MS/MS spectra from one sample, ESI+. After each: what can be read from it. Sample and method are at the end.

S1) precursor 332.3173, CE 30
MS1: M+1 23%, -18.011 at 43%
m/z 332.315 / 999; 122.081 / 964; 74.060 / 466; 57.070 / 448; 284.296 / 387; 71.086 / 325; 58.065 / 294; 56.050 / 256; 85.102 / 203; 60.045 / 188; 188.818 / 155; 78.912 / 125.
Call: Ion formula C19H42NO3+; adduct and structure open. (p = 0.95). Observed at 5.7 min.
Peaks:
- 56.050 = C3H6N+
- 57.070 = C4H9+
- 58.065 = C3H8N+
- 60.045 = C2H6NO+
- 71.086 = C5H11+
- 74.060 = C3H8NO+
- 85.102 = C6H13+
- 122.081 = C4H12NO3+
- 284.296 = C18H38NO+
- 332.315 = C19H42NO3+ precursor
Structure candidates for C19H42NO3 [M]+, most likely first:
- CCCCCCCCCCCCCCC[N+](O)(CCO)CCO (in silico): 15%
- none of these: 85%

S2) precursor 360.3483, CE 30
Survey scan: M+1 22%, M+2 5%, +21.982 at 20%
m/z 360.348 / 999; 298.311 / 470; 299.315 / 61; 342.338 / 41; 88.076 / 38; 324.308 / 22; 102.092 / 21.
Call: C21H46NO3+; most likely C21H45NO3 as [M+H]+. No structure assigned. (p = 0.88). Observed at 5.7 min.
Peaks:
- 88.076 = C4H10NO+
- 102.092 = C5H12NO+
- 298.311 = C19H40NO+
- 342.338 = C21H44NO2+
- 360.348 = C21H46NO3+ precursor
Structure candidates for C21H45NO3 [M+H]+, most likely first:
- CCCCCCCCCCCCCCCN(CCO)CCOCCO (in silico): 21%
- none of these: 79%

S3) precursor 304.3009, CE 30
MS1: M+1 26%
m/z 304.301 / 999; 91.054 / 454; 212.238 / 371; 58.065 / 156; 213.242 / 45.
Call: Ion formula C21H38N+; adduct and structure open. (p = 1.00). Observed at 5.7 min.
Peaks:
- 58.065 = C3H8N+
- 91.054 = C7H7+
- 212.238 = C14H30N+
- 304.301 = C21H38N+ precursor

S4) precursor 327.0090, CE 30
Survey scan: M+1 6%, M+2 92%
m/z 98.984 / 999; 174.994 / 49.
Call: Ion formula C9H19Cl3O4P+; adduct and structure open. Likely class: Organic phosphoric acids and derivatives. (p = 0.98). Observed at 5.7 min.
Structure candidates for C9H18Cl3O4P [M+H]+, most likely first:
- Tris(1-chloro-2-propyl)phosphate, CC(CCl)OP(=O)(OC(C)CCl)OC(C)CCl: 28%
- bis(1-chloropropan-2-yl) 2-chloropropyl phosphate, CC(Cl)COP(=O)(OC(C)CCl)OC(C)CCl: 5%
- Tris(2-chloropropyl) phosphate, CC(Cl)COP(=O)(OCC(C)Cl)OCC(C)Cl: 4%
- none of these: 63%

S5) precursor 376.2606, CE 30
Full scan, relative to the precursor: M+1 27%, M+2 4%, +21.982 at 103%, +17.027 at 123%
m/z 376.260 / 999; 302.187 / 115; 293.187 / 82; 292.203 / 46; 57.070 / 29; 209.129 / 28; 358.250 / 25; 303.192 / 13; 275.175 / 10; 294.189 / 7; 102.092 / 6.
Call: Ion formula C21H34N3O3+; adduct and structure open. Likely class: Benzene and substituted derivatives. (p = 0.93). Observed at 5.8 min.
Peaks:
- 57.070 = C4H9+
- 102.092 = C5H12NO+
- 209.129 = C11H17N2O2+
- 292.203 = C16H26N3O2+
- 293.187 = C16H25N2O3+
- 302.187 = C17H24N3O2+
- 358.250 = C21H32N3O2+
- 376.260 = C21H34N3O3+ precursor

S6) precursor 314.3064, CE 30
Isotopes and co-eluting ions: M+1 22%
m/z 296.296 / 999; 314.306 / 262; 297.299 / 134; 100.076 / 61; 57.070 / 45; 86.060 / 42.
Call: C19H40NO2+; most likely C19H39NO2 as [M+H]+. No structure assigned. (p = 0.90). Observed at 5.8 min.
Peaks:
- 57.070 = C4H9+
- 86.060 = C4H8NO+
- 100.076 = C5H10NO+
- 296.296 = C19H38NO+
- 314.306 = C19H40NO2+ precursor

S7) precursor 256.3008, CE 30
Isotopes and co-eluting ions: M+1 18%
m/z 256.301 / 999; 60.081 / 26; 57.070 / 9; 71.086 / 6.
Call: [M]+ of C17H38N: Trimethyltetradecylammonium, CCCCCCCCCCCCCC[N+](C)(C)C, or an isomer much like it. (p = 0.94). Observed at 5.8 min.
Peaks:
- 57.070 = C4H9+
- 60.081 = C3H10N+
- 71.086 = C5H11+
- 256.301 = C17H38N+ precursor
Structure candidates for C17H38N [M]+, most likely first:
- Trimethyltetradecylammonium, CCCCCCCCCCCCCC[N+](C)(C)C: 94%
- none of these: 6%

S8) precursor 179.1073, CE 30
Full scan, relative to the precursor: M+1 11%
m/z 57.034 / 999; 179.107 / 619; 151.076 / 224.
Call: Ion formula C11H15O2+; adduct and structure open. (p = 1.00). Observed at 5.8 min.
Peaks:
- 57.034 = C3H5O+
- 151.076 = C9H11O2+
- 179.107 = C11H15O2+ precursor

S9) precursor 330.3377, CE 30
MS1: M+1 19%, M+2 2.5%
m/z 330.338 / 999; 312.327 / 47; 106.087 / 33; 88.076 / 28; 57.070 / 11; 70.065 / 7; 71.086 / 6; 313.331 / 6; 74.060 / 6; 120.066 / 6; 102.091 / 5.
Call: Ion formula C20H44NO2+; adduct and structure open. (p = 1.00). Observed at 5.9 min.
Peaks:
- 57.070 = C4H9+
- 71.086 = C5H11+
- 312.327 = C20H42NO+
- 330.338 = C20H44NO2+ precursor

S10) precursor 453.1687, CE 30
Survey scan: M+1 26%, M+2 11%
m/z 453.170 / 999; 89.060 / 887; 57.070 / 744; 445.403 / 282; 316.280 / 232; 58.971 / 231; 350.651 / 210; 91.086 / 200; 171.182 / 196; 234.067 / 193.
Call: Ion formula C24H30KO6+; adduct and structure open. This ion alone may not settle the call. (p = 0.96). Observed at 5.9 min.
Peaks:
- 57.070 = C4H9+
- 453.170 = C24H30KO6+ precursor

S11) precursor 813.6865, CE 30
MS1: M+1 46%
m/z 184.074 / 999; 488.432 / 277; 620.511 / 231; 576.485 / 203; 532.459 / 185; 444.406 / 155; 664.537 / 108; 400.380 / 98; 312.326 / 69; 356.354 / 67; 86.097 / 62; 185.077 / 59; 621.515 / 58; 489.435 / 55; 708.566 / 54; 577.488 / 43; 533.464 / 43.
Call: Lipid: SM 42:2;O2 (C47H93N2O6P, [M+H]+). Sum composition; the individual chains are not resolved. Observed at 5.9 min.
Peaks:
- 86.097 = C5H12N+
- 184.074 = C5H15NO4P+
- 312.326 = C20H42NO+
- 356.354 = C22H46NO2+
- 400.380 = C24H50NO3+

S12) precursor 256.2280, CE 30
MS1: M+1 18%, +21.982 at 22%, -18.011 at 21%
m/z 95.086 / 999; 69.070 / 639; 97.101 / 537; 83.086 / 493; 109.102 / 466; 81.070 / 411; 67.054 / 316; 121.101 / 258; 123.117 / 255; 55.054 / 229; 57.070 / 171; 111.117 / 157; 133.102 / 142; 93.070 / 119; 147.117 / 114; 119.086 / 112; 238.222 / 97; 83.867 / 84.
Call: Ion formula C15H30NO2+; adduct and structure open. (p = 1.00). Observed at 5.9 min.
Peaks:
- 55.054 = C4H7+
- 57.070 = C4H9+
- 67.054 = C5H7+
- 69.070 = C5H9+
- 81.070 = C6H9+
- 83.086 = C6H11+
- 93.070 = C7H9+
- 95.086 = C7H11+
- 97.101 = C7H13+
- 109.102 = C8H13+
- 111.117 = C8H15+
- 119.086 = C9H11+
- 121.101 = C9H13+
- 123.117 = C9H15+
- 133.102 = C10H13+

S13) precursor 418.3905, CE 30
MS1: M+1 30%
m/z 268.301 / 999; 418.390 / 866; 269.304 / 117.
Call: Tentative composition C24H52NO4+. (p = 0.51). Observed at 6.0 min.
Peaks:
- 268.301 = C18H38N+
- 418.390 = C24H52NO4+ precursor

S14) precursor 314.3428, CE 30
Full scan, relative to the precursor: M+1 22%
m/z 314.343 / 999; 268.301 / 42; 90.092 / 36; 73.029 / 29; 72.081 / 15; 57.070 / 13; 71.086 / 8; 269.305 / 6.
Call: Ion formula C20H44NO+; adduct and structure open. Likely class: Organonitrogen compounds. (p = 0.99). Observed at 6.0 min.
Peaks:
- 57.070 = C4H9+
- 71.086 = C5H11+
- 72.081 = C4H10N+
- 90.092 = C4H12NO+
- 268.301 = C18H38N+
- 314.343 = C20H44NO+ precursor
Structure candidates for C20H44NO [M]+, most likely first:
- hexadecyl-(2-hydroxyethyl)-dimethylazanium, CCCCCCCCCCCCCCCC[N+](C)(C)CCO: 12%
- none of these: 88%

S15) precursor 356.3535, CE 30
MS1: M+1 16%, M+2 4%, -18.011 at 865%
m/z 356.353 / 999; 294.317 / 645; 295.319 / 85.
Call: C22H46NO2+; most likely C22H45NO2 as [M+H]+. No structure assigned. (p = 0.90). Observed at 6.0 min.
Peaks:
- 294.317 = C20H40N+
- 356.353 = C22H46NO2+ precursor
Structure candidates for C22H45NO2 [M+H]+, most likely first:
- n-oleyldiethanolamine, CCCCCCCCC=CCCCCCCCCN(CCO)CCO: 11%
- 2-[2-[[(Z)-octadec-9-enyl]amino]ethoxy]ethanol, CCCCCCCCC=CCCCCCCCCNCCOCCO: 3%
- none of these: 86%

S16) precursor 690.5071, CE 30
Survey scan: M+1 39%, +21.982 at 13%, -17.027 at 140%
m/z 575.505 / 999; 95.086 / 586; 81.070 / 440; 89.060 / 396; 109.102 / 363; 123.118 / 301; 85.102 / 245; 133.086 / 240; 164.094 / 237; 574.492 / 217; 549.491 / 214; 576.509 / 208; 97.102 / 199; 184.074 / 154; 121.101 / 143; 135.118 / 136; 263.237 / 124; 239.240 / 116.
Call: Ion formula C37H73NO8P+; adduct and structure open. Likely class: Glycerophospholipids. (p = 0.94). Observed at 6.0 min.
Peaks:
- 81.070 = C6H9+
- 85.102 = C6H13+
- 95.086 = C7H11+
- 97.102 = C7H13+
- 109.102 = C8H13+
- 121.101 = C9H13+
- 123.118 = C9H15+
- 135.118 = C10H15+
- 184.074 = C5H15NO4P+
- 263.237 = C18H31O+
- 549.491 = C35H65O4+

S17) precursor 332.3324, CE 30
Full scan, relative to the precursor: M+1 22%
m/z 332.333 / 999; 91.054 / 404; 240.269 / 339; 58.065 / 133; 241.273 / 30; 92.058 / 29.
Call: [M]+ of C23H42N: Benzyl-dimethyl-tetradecylammonium, CCCCCCCCCCCCCC[N+](C)(C)Cc1ccccc1, or an isomer much like it. Likely class: Benzene and substituted derivatives. (p = 0.97). Observed at 6.0 min.
Peaks:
- 58.065 = C3H8N+
- 91.054 = C7H7+
- 240.269 = C16H34N+
- 332.333 = C23H42N+ precursor
Structure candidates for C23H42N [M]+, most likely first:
- Benzyl-dimethyl-tetradecylammonium, CCCCCCCCCCCCCC[N+](C)(C)Cc1ccccc1: 97%
- none of these: 3%

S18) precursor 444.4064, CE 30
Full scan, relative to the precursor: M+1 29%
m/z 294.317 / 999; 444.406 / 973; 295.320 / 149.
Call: Ion formula C26H54NO4+; adduct and structure open. (p = 0.97). Observed at 6.1 min.
Peaks:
- 294.317 = C20H40N+
- 444.406 = C26H54NO4+ precursor

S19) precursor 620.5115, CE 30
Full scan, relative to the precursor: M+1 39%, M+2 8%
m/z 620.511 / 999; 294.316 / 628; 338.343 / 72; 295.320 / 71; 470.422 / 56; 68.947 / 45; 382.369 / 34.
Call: Ion C34H70NO8+; neutral C34H69NO8, RDBE 1; structure open. Observed at 6.1 min.
Peaks:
- 294.316 = C20H40N+
- 338.343 = C22H44NO+
- 382.369 = C24H48NO2+
- 470.422 = C28H56NO4+
- 620.511 = C34H70NO8+ precursor

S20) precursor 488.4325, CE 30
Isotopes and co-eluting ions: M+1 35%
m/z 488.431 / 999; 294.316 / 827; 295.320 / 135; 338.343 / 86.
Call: C28H58NO5+; most likely C28H57NO5 as [M+H]+. No structure assigned. (p = 0.76). Observed at 6.1 min.
Peaks:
- 294.316 = C20H40N+
- 338.343 = C22H44NO+
- 488.431 = C28H58NO5+ precursor

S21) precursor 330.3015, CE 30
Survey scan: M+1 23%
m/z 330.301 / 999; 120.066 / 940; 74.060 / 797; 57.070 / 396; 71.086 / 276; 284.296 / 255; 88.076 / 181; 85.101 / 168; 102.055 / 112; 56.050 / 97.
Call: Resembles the [M+H]+ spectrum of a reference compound (CCCCCCCC(C)NC(C(=O)O)C(C)O, m/z 246.2064); the precursor differs by +C6H12. Formula C19H39NO3, [M+H]+. Treat the relationship as a lead only. Observed at 6.1 min.
Peaks:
- 56.050 = C3H6N+
- 57.070 = C4H9+
- 71.086 = C5H11+
- 74.060 = C3H8NO+
- 85.101 = C6H13+
- 102.055 = C4H8NO2+
- 120.066 = C4H10NO3+
- 284.296 = C18H38NO+
- 330.301 = C19H40NO3+ precursor

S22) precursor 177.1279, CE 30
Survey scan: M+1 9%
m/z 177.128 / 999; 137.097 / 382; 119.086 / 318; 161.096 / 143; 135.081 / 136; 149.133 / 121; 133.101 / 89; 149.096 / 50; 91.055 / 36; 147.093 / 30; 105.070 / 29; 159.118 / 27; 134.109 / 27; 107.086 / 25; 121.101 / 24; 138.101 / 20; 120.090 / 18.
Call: Ion formula C12H17O+; adduct and structure open. (p = 0.98). Observed at 6.1 min.
Peaks:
- 91.055 = C7H7+
- 105.070 = C8H9+
- 107.086 = C8H11+
- 119.086 = C9H11+
- 121.101 = C9H13+
- 133.101 = C10H13+
- 135.081 = C9H11O+
- 137.097 = C9H13O+
- 149.096 = C10H13O+
- 149.133 = C11H17+
- 161.096 = C11H13O+
- 177.128 = C12H17O+ precursor

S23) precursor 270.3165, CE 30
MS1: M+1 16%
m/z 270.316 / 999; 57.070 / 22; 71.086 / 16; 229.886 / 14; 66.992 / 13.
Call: Ion formula C18H40N+; adduct and structure open. Likely class: Organonitrogen compounds. (p = 1.00). Observed at 6.1 min.
Peaks:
- 57.070 = C4H9+
- 71.086 = C5H11+
- 270.316 = C18H40N+ precursor

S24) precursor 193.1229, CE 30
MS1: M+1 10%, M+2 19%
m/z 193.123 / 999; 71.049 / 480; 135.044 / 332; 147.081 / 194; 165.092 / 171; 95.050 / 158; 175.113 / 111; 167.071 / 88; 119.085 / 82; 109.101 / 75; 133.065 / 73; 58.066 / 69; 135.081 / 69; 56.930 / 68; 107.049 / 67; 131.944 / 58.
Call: Ion formula C12H17O2+; adduct and structure open. (p = 1.00). Observed at 6.1 min.
Peaks:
- 71.049 = C4H7O+
- 95.050 = C6H7O+
- 107.049 = C7H7O+
- 109.101 = C8H13+
- 119.085 = C9H11+
- 133.065 = C9H9O+
- 135.044 = C8H7O2+
- 135.081 = C9H11O+
- 147.081 = C10H11O+
- 165.092 = C10H13O2+
- 175.113 = C12H15O+
- 193.123 = C12H17O2+ precursor

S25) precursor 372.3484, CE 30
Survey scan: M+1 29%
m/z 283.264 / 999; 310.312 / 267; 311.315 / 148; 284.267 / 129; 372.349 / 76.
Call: C22H46NO3+; most likely C22H45NO3 as [M+H]+. No structure assigned. (p = 0.82). Observed at 6.1 min.
Peaks:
- 283.264 = C18H35O2+
- 310.312 = C20H40NO+
- 372.349 = C22H46NO3+ precursor
Structure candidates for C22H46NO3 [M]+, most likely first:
- 2-hexadecanoyloxyethyl-(2-hydroxyethyl)-dimethylazanium, CCCCCCCCCCCCCCCC(=O)OCC[N+](C)(C)CCO: 11%
- none of these: 89%

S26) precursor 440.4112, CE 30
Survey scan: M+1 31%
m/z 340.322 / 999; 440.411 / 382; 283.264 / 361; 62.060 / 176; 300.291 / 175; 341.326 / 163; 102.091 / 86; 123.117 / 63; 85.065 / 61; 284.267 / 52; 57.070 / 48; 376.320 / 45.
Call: C27H54NO3+; most likely C27H53NO3 as [M+H]+. No structure assigned. Likely class: Fatty Acyls. (p = 0.97). Observed at 6.2 min.
Peaks:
- 57.070 = C4H9+
- 62.060 = C2H8NO+
- 85.065 = C5H9O+
- 102.091 = C5H12NO+
- 123.117 = C9H15+
- 283.264 = C18H35O2+
- 300.291 = C18H38NO2+
- 340.322 = C21H42NO2+
- 440.411 = C27H54NO3+ precursor
Structure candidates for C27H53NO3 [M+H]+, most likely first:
- CCCCCCCCCCCCCCCC(=O)OCCN1C(C)(C)CC(O)CC1(C)C (in silico): 20%
- none of these: 80%

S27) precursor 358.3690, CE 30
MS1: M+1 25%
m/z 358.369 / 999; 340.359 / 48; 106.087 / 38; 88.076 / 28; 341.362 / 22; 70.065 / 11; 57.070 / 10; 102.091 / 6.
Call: Ion formula C22H48NO2+; adduct and structure open. (p = 1.00). Observed at 6.2 min.
Peaks:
- 57.070 = C4H9+
- 340.359 = C22H46NO+
- 358.369 = C22H48NO2+ precursor

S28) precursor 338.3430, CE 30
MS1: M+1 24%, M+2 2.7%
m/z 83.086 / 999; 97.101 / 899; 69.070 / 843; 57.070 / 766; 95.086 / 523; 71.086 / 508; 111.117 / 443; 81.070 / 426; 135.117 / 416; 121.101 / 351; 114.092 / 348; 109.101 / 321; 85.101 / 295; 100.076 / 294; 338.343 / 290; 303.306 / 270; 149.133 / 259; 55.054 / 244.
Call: Lipid FA 22:1 amide (C22H43NO, [M+H]+), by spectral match. Compound class: fatty acid amide. Observed at 6.2 min.
Peaks:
- 55.054 = C4H7+
- 57.070 = C4H9+
- 69.070 = C5H9+
- 71.086 = C5H11+
- 81.070 = C6H9+
- 83.086 = C6H11+
- 85.101 = C6H13+
- 95.086 = C7H11+
- 97.101 = C7H13+
- 100.076 = C5H10NO+
- 109.101 = C8H13+
- 111.117 = C8H15+
- 114.092 = C6H12NO+
- 121.101 = C9H13+
- 135.117 = C10H15+
- 149.133 = C11H17+
- 303.306 = C22H39+
- 338.343 = C22H44NO+ precursor

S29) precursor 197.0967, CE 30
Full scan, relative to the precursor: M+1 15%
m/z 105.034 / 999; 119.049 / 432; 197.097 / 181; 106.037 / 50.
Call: Ion formula C14H13O+; adduct and structure open. Likely class: Benzene and substituted derivatives. (p = 1.00). Observed at 6.2 min.
Peaks:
- 105.034 = C7H5O+
- 119.049 = C8H7O+
- 197.097 = C14H13O+ precursor

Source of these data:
Acquired on: Thermo Orbitrap Exploris 120
Group: thermophile
Strain: isolate FR1
Material: sterilized milk culture
Treatment: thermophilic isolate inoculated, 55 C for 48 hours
Method: positive ion mode
Sample: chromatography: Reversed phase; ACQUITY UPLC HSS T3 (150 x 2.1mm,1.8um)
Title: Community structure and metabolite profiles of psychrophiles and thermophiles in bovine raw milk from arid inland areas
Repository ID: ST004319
